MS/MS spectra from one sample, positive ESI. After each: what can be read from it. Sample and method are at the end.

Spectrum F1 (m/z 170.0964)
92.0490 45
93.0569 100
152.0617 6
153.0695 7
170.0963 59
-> C12H11N, seen as [M+H]+. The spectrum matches Diphenylamine, c1ccc(Nc2ccccc2)cc1 (MSI level 2). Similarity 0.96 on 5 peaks. RT = 898 s.
Peak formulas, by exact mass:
- 170.0963 C12H12N+ precursor
- 153.0695 C12H9+ loss of NH3
- 93.0569 C6H7N+•
- 92.0490 C6H6N+ (*Nc1ccccc1)

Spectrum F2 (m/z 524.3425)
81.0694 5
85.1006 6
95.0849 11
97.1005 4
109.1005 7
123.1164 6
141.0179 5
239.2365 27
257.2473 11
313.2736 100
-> Ion C25H50NO10+, likely [M+NH4]+ of C25H46O10; structure open. Confidence 0.98. RT = 997 s.
Peak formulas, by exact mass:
- 313.2736 C19H37O3+
- 257.2473 C16H33O2+
- 239.2365 C16H31O+
- 141.0179 C6H5O4+
- 123.1164 C9H15+
- 109.1005 C8H13+
- 97.1005 C7H13+
- 95.0849 C7H11+
- 85.1006 C6H13+
- 81.0694 C6H9+
Chance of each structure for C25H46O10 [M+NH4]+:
- CCCCCCCCCCCCCCCC(=O)OCC(O)COC1OC(C(=O)O)C(O)C(O)C1O (in silico) (0.15)
- CCCCCCCCCCCCCCCC(=O)OCC(CO)OC1OC(C(=O)O)C(O)C(O)C1O (in silico) (0.05)
- none of these (0.80)

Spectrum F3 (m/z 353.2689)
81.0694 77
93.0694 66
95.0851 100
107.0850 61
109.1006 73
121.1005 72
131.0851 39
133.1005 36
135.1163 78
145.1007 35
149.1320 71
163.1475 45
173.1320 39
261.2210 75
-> Ion formula C21H37O4+; adduct and structure open. Possibly formed in the source. Confidence 1.00. RT = 913 s.
Peak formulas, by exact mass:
- 261.2210 C18H29O+ loss of C3H8O3
- 173.1320 C13H17+
- 163.1475 C12H19+
- 149.1320 C11H17+
- 145.1007 C11H13+
- 135.1163 C10H15+
- 133.1005 C10H13+
- 131.0851 C10H11+
- 121.1005 C9H13+
- 109.1006 C8H13+
- 107.0850 C8H11+
- 95.0851 C7H11+
- 93.0694 C7H9+
- 81.0694 C6H9+

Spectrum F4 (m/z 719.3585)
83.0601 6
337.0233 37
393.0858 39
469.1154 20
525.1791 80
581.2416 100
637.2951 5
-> Unknown. RT = 968 s

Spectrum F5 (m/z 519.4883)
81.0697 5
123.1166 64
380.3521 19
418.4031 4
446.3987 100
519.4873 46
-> Best ion formula, uncertain: C33H63N2O2+. Confidence 0.79. RT = 1002 s.
Peak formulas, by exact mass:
- 519.4873 C33H63N2O2+ precursor
- 446.3987 C29H52NO2+ loss of C4H11N
- 418.4031 C28H52NO+
- 123.1166 C9H15+
- 81.0697 C6H9+

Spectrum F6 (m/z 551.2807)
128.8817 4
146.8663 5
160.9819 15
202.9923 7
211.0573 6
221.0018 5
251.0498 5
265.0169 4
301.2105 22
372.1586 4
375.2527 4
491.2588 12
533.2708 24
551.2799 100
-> Unassigned. RT = 999 s

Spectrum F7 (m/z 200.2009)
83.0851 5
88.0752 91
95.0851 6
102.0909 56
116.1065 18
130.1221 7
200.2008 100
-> Ion C12H26NO+, likely [M+H]+ of C12H25NO; structure open. Confidence 0.98. RT = 922 s.
Peak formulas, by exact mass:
- 200.2008 C12H26NO+ precursor
- 130.1221 C7H16NO+ loss of C5H10
- 116.1065 C6H14NO+ loss of C6H12
- 102.0909 C5H12NO+ loss of C7H14
- 95.0851 C7H11+
- 88.0752 C4H10NO+
- 83.0851 C6H11+
Chance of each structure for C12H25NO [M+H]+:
- Dodecanamide, CCCCCCCCCCCC(N)=O (0.44)
- N,N-Dimethyldecanamide, CCCCCCCCCC(=O)N(C)C (0.05)
- none of these (0.51)

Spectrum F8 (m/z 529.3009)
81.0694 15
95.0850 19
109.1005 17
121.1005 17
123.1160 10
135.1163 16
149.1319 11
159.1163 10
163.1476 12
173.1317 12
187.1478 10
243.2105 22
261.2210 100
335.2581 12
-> Ion C27H45O10+, likely [M+H]+ of C27H44O10; structure open. Likely class: Fatty Acyls. Confidence 0.90. RT = 898 s.
Peak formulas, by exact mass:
- 261.2210 C18H29O+
- 243.2105 C18H27+
- 187.1478 C14H19+
- 173.1317 C13H17+
- 163.1476 C12H19+
- 159.1163 C12H15+
- 149.1319 C11H17+
- 135.1163 C10H15+
- 123.1160 C9H15+
- 121.1005 C9H13+
- 109.1005 C8H13+
- 95.0850 C7H11+
- 81.0694 C6H9+

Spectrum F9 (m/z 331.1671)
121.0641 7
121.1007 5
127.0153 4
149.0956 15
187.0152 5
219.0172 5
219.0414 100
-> Ion C16H28O5P+, likely [M+H]+ of C16H27O5P; structure open. Confidence 0.98. RT = 956 s.
Peak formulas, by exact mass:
- 219.0414 C8H12O5P+
- 187.0152 C7H8O4P+
- 149.0956 C10H13O+
- 127.0153 C2H8O4P+
- 121.1007 C9H13+
- 121.0641 C8H9O+
Chance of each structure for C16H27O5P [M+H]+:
- (3,5-ditert-butyl-4-hydroxyphenyl) dimethyl phosphate, COP(=O)(OC)Oc1cc(C(C)(C)C)c(O)c(C(C)(C)C)c1 (0.50)
- none of these (0.50)

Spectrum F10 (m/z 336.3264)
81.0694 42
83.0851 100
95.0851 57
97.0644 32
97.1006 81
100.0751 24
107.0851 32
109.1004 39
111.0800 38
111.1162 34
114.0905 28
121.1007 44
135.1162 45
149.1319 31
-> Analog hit: a known compound | NCCCCCCCCCCCCCCCC(=O)C1CCCCC1 | [M+H]+ | delta -2.0157 | -H2. Ion C22H42NO+, neutral C22H41NO. Reads as two fewer hydrogens (one more ring or double bond). Treat the relationship as a lead only. RT = 928 s.
Peak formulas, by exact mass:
- 149.1319 C11H17+
- 135.1162 C10H15+
- 121.1007 C9H13+
- 114.0905 C6H12NO+
- 111.1162 C8H15+
- 111.0800 C7H11O+
- 109.1004 C8H13+
- 107.0851 C8H11+
- 100.0751 C5H10NO+
- 97.1006 C7H13+
- 97.0644 C6H9O+
- 95.0851 C7H11+
- 83.0851 C6H11+
- 81.0694 C6H9+

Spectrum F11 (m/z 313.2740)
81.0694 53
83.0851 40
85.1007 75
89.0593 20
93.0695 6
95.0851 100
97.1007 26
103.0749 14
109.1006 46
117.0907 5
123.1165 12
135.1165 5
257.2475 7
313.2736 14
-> Ion formula C19H37O3+; adduct and structure open. Confidence 1.00. RT = 920 s.
Peak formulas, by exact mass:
- 313.2736 C19H37O3+ precursor
- 257.2475 C16H33O2+ loss of C3H4O
- 135.1165 C10H15+
- 123.1165 C9H15+
- 117.0907 C6H13O2+
- 109.1006 C8H13+
- 103.0749 C5H11O2+
- 97.1007 C7H13+
- 95.0851 C7H11+
- 93.0695 C7H9+
- 85.1007 C6H13+
- 83.0851 C6H11+
- 81.0694 C6H9+

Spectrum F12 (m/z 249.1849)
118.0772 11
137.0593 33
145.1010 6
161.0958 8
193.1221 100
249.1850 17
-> Ion formula C16H25O2+; adduct and structure open. Confidence 1.00. RT = 952 s.
Peak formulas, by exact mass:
- 249.1850 C16H25O2+ precursor
- 193.1221 C12H17O2+ loss of C4H8
- 161.0958 C11H13O+ loss of C5H12O
- 145.1010 C11H13+
- 137.0593 C8H9O2+
- 118.0772 C9H10+•

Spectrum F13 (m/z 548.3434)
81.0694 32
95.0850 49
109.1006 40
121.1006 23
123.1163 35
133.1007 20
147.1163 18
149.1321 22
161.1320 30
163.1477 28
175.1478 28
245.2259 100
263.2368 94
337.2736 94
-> Ion C27H50NO10+, likely [M+NH4]+ of C27H46O10; structure open. Likely class: Fatty Acyls. Confidence 0.93. RT = 938 s.
Peak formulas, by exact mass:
- 263.2368 C18H31O+
- 245.2259 C18H29+
- 175.1478 C13H19+
- 163.1477 C12H19+
- 161.1320 C12H17+
- 149.1321 C11H17+
- 147.1163 C11H15+
- 133.1007 C10H13+
- 123.1163 C9H15+
- 121.1006 C9H13+
- 109.1006 C8H13+
- 95.0850 C7H11+
- 81.0694 C6H9+

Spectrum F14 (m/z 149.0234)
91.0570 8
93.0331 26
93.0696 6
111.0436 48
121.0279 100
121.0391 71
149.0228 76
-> Ion formula C8H5O3+; adduct and structure open. Possibly formed in the source. Confidence 1.00. RT = 913 s.
Peak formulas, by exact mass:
- 149.0228 C8H5O3+ precursor
- 121.0279 C7H5O2+ loss of CO
- 93.0331 C6H5O+ loss of C2O2

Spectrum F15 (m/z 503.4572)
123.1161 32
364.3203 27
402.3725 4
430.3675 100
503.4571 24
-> Best formula C32H58N2O2 as [M+H]+; not identified further. RT = 944 s.
Peak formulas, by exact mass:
- 503.4571 C32H59N2O2+ precursor
- 430.3675 C28H48NO2+ loss of C4H11N
- 402.3725 C27H48NO+
- 364.3203 C23H42NO2+
- 123.1161 C9H15+

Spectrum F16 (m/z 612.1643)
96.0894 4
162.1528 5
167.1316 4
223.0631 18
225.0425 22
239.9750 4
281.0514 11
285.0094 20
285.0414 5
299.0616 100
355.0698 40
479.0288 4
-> Not annotated. RT = 973 s

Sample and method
Organism or sample type: Sorghum bicolor
Acquired on: Orbitrap Fusion
This injection: strain: accession PI29; method: HSS T3 reversed-phase LC, positive ESI, Orbitrap Fusion; material: root
Data set: Sorghum Root Metabolomics
Tags: Sorghum, root, plant
MassIVE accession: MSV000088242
